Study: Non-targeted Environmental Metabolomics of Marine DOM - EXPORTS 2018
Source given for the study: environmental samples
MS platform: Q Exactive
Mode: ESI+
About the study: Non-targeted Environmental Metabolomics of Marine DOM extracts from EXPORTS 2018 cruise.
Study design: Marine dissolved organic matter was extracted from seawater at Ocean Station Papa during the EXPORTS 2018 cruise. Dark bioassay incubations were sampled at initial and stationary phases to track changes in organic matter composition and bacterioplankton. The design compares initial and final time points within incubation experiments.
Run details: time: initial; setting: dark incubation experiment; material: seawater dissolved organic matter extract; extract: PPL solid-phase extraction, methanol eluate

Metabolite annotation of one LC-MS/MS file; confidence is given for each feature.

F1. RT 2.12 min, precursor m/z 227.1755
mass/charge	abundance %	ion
100.1121	100	C6H14N+
227.1753	51	C12H23N2O2+ (precursor)
209.1649	33	C12H21N2O+ (H2O lost)
83.0857	4	C6H11+
182.0817	3
163.0753	3
127.1046	3
117.1389	3
123.0803	3
139.0866	2
Assignment: Composition C12H23N2O2+; not identified further. (p = 1.00)

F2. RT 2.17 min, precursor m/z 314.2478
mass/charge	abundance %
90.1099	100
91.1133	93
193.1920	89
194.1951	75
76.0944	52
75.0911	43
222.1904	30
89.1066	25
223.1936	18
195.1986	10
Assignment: Not annotated.

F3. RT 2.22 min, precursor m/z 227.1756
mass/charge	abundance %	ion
100.1122	100	C6H14N+
227.1750	44	C12H23N2O2+ (precursor)
209.1648	30	C12H21N2O+ (H2O lost)
152.0806	10
153.0832	7
83.0857	5	C6H11+
151.0720	3
123.0803	2
163.0756	2
209.1417	2
Assignment: Composition C12H23N2O2+; not identified further. (p = 1.00)

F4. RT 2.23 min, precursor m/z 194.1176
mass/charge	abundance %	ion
194.1175	100	C11H16NO2+ (precursor)
135.0441	31	C8H7O2+ (C3H9N lost)
176.1070	21	C11H14NO+ (H2O lost)
148.1122	6	C10H14N+ (CH2O2 lost)
176.0710	3
101.0599	2	C5H9O2+ (C6H7N lost)
107.0491	2	C7H7O+ (C4H9NO lost)
148.0758	2	C9H10NO+ (C2H6O lost)
166.0861	2	C9H12NO2+ (C2H4 lost)
135.1044	2
Assignment: C11H16NO2+; most likely C11H15NO2 as [M+H]+. No structure assigned. (p = 0.84).
Candidates for C11H15NO2 [M+H]+, with the chance of each: 2-phenyl-2-(propylamino)acetic acid, CCCNC(C(=O)O)c1ccccc1, p=0.13 | 2-phenyl-2-(trimethylazaniumyl)acetate, C[N+](C)(C)C(C(=O)[O-])c1ccccc1, p=0.07 | none of these, p=0.80

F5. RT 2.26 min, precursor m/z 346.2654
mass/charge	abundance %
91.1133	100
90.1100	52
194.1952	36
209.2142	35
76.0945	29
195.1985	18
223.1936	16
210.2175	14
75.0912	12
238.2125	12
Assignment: No confident match or formula.

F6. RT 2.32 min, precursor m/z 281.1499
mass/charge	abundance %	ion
281.1501	100	C14H21N2O4+ (precursor)
263.1391	26	C14H19N2O3+ (H2O lost)
245.1290	16	C14H17N2O2+ (2 H2O lost)
193.1336	11	C11H17N2O+ (C3H4O3 lost)
263.1030	6
237.1237	5	C12H17N2O3+ (C2H4O lost)
219.1489	5	C13H19N2O+ (CH2O3 lost)
207.1137	4	C11H15N2O2+ (C3H6O2 lost)
227.1188	3	C14H15N2O+ (3 H2O lost)
122.0714	3
Assignment: Composition C14H21N2O4+; not identified further. (p = 0.97)

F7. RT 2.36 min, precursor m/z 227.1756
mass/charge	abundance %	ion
100.1121	100	C6H14N+
227.1754	47	C12H23N2O2+ (precursor)
209.1650	34	C12H21N2O+ (H2O lost)
83.0858	5	C6H11+
163.0752	3
90.1102	3
127.1044	3
139.0866	2
109.0647	2
91.1134	2
Assignment: Composition C12H23N2O2+; not identified further. (p = 1.00)

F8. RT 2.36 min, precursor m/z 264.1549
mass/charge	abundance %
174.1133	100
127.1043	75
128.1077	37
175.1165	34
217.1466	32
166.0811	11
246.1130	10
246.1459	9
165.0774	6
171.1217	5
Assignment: Not annotated.

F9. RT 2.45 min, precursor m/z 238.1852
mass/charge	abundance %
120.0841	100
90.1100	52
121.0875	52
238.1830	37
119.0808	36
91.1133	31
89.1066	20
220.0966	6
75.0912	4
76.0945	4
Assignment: Unassigned.

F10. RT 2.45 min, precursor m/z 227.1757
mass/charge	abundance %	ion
227.1755	100	C12H23N2O2+ (precursor)
209.1650	24	C12H21N2O+ (H2O lost)
96.0808	19	C6H10N+
114.0914	14	C6H12NO+
100.1121	4	C6H14N+
113.1073	4	C6H13N2+
79.0544	2	C6H7+
115.0753	1	C6H11O2+
97.0648	1
Assignment: Composition C12H23N2O2+; not identified further. (p = 0.99)

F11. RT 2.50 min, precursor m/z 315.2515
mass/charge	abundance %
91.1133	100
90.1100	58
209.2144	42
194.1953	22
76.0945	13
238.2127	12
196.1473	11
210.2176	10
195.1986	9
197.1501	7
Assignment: No confident match or formula.

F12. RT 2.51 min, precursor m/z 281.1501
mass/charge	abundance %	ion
281.1495	100	C14H21N2O4+ (precursor)
245.1291	28	C14H17N2O2+ (2 H2O lost)
263.1388	26	C14H19N2O3+ (H2O lost)
263.1028	4
208.1338	4	C12H18NO2+ (C2H3NO2 lost)
124.0758	3	C7H10NO+
220.1333	3	C13H18NO2+ (CH3NO2 lost)
123.0792	3
195.1130	3	C10H15N2O2+ (C4H6O2 lost)
122.0711	2
Assignment: Composition C14H21N2O4+; not identified further. (p = 1.00)

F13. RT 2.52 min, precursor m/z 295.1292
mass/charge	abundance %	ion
295.1288	100	C14H19N2O5+ (precursor)
277.1184	48	C14H17N2O4+ (H2O lost)
231.1137	29	C13H15N2O2+ (CH2O2 + H2O lost)
249.1244	14	C13H17N2O3+ (CH2O2 lost)
259.1093	10
278.1031	7	C14H16NO5+ (NH3 lost)
235.1098	5
90.1099	4
277.1556	4
91.1134	4
Assignment: Composition C14H19N2O5+; not identified further. (p = 1.00)

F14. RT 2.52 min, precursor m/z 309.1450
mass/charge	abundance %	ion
309.1451	100	C15H21N2O5+ (precursor)
291.1339	30	C15H19N2O4+ (H2O lost)
291.0968	9
273.1239	7	C15H17N2O3+ (2 H2O lost)
89.1067	5	C4H13N2+
292.1188	5	C15H18NO5+ (NH3 lost)
90.1097	4
88.1031	4
223.1080	4	C11H15N2O3+ (C4H6O2 lost)
229.1335	3	C14H17N2O+ (CH4O4 lost)
Assignment: Ion formula probably C15H21N2O5+. (p = 0.81)

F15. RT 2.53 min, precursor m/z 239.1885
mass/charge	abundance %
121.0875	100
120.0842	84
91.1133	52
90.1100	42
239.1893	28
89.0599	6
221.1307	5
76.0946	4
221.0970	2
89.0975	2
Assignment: Not annotated.

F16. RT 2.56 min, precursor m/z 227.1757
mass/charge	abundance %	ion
227.1756	100	C12H23N2O2+ (precursor)
100.1122	98	C6H14N+
209.1651	43	C12H21N2O+ (H2O lost)
96.0809	12	C6H10N+
114.0914	7	C6H12NO+
83.0858	4
181.0853	3
163.0755	3
167.0706	3
135.0806	2
Assignment: Composition C12H23N2O2+; not identified further. (p = 0.99)

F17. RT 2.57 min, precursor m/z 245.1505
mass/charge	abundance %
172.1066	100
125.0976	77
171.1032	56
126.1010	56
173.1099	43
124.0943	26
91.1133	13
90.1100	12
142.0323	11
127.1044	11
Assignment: No confident match or formula.

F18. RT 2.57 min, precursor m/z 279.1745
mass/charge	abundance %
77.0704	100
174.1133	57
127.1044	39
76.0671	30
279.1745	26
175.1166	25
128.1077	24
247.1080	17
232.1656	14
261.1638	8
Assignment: No annotation.

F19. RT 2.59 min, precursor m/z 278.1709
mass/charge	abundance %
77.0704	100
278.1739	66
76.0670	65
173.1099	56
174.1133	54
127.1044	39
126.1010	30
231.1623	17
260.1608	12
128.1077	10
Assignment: No annotation.

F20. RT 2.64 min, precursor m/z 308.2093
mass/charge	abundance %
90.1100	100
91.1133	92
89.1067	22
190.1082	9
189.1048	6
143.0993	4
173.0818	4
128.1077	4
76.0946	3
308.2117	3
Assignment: No confident match or formula.

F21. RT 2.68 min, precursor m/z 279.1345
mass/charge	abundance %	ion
279.1346	100	C14H19N2O4+ (precursor)
163.0868	22	C9H11N2O+
261.1238	21	C14H17N2O3+ (H2O lost)
217.1340	15	C13H17N2O+ (CH2O3 lost)
191.0819	3	C10H11N2O2+ (C4H8O2 lost)
235.1444	2	C13H19N2O2+ (CO2 lost)
219.1142	2
261.0880	2
243.1151	2
261.1584	1
Assignment: Composition C14H19N2O4+; not identified further. (p = 0.91)

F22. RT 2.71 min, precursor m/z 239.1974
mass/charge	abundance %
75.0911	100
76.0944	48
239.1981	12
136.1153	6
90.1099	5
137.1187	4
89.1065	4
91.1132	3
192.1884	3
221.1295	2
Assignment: No confident match or formula.

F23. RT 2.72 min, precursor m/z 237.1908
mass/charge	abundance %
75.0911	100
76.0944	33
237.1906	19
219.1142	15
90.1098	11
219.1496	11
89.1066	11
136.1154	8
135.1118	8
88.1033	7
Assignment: Unknown.

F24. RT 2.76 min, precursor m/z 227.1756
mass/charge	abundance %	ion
100.1121	100	C6H14N+
227.1751	43	C12H23N2O2+ (precursor)
209.1651	27	C12H21N2O+ (H2O lost)
211.1069	7
145.0866	6
114.0914	6	C6H12NO+
127.1042	4
83.0857	4
128.1080	4
138.0915	4
Assignment: Composition C12H23N2O2+; not identified further. (p = 0.99).
Candidates for C12H22N2O2 [M+H]+, with the chance of each: 1,8-diazacyclotetradecane-2,7-dione, O=C1CCCCC(=O)NCCCCCCN1, p=0.14 | none of these, p=0.86

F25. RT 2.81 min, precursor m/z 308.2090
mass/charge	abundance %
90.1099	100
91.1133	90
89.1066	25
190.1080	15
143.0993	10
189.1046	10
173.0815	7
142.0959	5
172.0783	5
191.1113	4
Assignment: No confident match or formula.

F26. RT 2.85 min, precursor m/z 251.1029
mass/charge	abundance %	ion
233.0924	100	C12H13N2O3+ (H2O lost)
251.1028	66	C12H15N2O4+ (precursor)
215.0818	34	C12H11N2O2+ (2 H2O lost)
234.1123	18
233.1279	15
206.1178	10
178.1226	5
91.1132	3
205.1005	3
189.1024	3
Assignment: Composition C12H15N2O4+; not identified further. (p = 0.99)

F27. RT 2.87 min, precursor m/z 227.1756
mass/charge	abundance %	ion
100.1119	100	C6H14N+
227.1751	32	C12H23N2O2+ (precursor)
209.1645	25	C12H21N2O+ (H2O lost)
83.0855	4
139.0863	2
117.1384	1
Assignment: Composition C12H23N2O2+; not identified further. (p = 1.00)

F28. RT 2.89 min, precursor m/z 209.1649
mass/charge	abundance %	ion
209.1649	100	C12H21N2O+ (precursor)
100.1121	98	C6H14N+
139.0866	27	C7H11N2O+ (C5H10 lost)
83.0857	25	C6H11+
82.0653	15	C5H8N+
110.0601	14	C6H8NO+ (C6H13N lost)
127.0867	12	C6H11N2O+ (C6H10 lost)
164.1071	11	C10H14NO+ (C2H7N lost)
192.1019	9
191.0814	7
Assignment: Composition C12H21N2O+; not identified further. (p = 1.00)

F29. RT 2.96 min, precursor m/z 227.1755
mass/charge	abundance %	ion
100.1121	100	C6H14N+
227.1755	45	C12H23N2O2+ (precursor)
209.1649	31	C12H21N2O+ (H2O lost)
83.0857	4	C6H11+
117.1386	2
139.0865	2
Assignment: Composition C12H23N2O2+; not identified further. (p = 1.00)

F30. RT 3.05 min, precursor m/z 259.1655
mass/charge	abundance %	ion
114.0914	100	C6H12NO+
242.1387	13	C12H20NO4+ (NH3 lost)
128.0707	10	C6H10NO2+
214.1436	8	C11H20NO3+ (CH3NO lost)
224.1283	4	C12H18NO3+ (H2O + NH3 lost)
111.0441	4	C6H7O2+
100.0758	4
259.1653	4	C12H23N2O4+ (precursor)
96.0808	3
132.1020	2
Assignment: C12H23N2O4+; most likely C12H22N2O4 as [M+H]+. No structure assigned. Likely class: Fatty Acyls. (p = 0.98).
Candidates for C12H22N2O4 [M+H]+, with the chance of each: NC(=O)CCCCC(=O)NCCCCCC(=O)O (in silico), p=0.11 | none of these, p=0.89

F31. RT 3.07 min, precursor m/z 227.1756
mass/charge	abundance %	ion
100.1121	100	C6H14N+
227.1756	42	C12H23N2O2+ (precursor)
209.1650	29	C12H21N2O+ (H2O lost)
209.0829	10
163.0772	7
181.0878	5
83.0857	4	C6H11+
159.1493	4	C8H19N2O+ (C4H4O lost)
209.1367	2
142.1227	2
Assignment: Composition C12H23N2O2+; not identified further. (p = 1.00)

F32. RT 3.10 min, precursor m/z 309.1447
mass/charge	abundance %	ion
309.1442	100	C15H21N2O5+ (precursor)
291.1332	34	C15H19N2O4+ (H2O lost)
291.0960	14
273.1217	10
263.1402	10
292.1165	9
246.1126	8	C14H16NO3+ (CH5NO2 lost)
259.1072	8	C14H15N2O3+ (CH6O2 lost)
124.0754	7	C7H10NO+
203.1067	7	C13H15O2+
Assignment: Composition C15H21N2O5+; not identified further. (p = 0.99)

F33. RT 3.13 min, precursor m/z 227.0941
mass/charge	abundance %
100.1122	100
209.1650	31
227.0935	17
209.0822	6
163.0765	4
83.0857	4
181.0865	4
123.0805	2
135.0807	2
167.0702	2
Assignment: Unknown.

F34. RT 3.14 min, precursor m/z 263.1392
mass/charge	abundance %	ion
263.1394	100	C14H19N2O3+ (precursor)
245.1286	70	C14H17N2O2+ (H2O lost)
120.0808	13	C8H10N+
116.0707	12	C5H10NO2+
87.0442	8	C4H7O2+
217.1356	8
245.0914	6
202.1093	3
230.1050	3
219.1497	3
Assignment: Composition C14H19N2O3+; not identified further. (p = 1.00)

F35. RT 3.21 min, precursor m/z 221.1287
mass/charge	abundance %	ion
221.1286	100	C12H17N2O2+ (precursor)
203.1179	57	C12H15N2O+ (H2O lost)
174.0788	15	C10H10N2O+•
175.0869	9	C10H11N2O+ (C2H6O lost)
175.1233	2
174.9849	2
146.0840	1
115.0753	1
189.1021	1
198.0012	1
Assignment: C12H17N2O2+; most likely C12H16N2O2 as [M+H]+. No structure assigned. (p = 0.93)

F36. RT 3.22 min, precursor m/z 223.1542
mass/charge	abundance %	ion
103.0754	100	C5H11O2+
89.0598	48	C4H9O2+
163.1118	29
205.1216	15
147.1015	14	C7H15O3+ (C3H8O2 lost)
223.1524	8	C10H23O5+ (precursor)
177.1271	8
165.1122	7	C7H17O4+ (C3H6O lost)
107.0703	6	C4H11O3+
101.0598	4	C5H9O2+
Assignment: C10H23O5+; most likely C10H22O5 as [M+H]+. No structure assigned. (p = 0.92).
Candidates for C10H22O5 [M+H]+, with the chance of each: CC(O)COC(C)COCCOCCO (in silico), p=0.16 | 2-[2-[2-(2-hydroxyethoxy)ethoxy]propoxy]propan-1-ol, CC(CO)OCC(C)OCCOCCO, p=0.08 | CC(CO)OC(C)COCCOCCO (in silico), p=0.03 | none of these, p=0.73

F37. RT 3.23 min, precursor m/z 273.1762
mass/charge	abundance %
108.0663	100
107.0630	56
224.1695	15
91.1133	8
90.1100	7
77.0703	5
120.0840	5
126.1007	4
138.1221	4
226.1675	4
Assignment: No confident match or formula.

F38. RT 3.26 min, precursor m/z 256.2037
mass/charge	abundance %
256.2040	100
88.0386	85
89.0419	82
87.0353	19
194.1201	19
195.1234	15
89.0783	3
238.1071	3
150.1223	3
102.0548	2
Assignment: Unassigned.
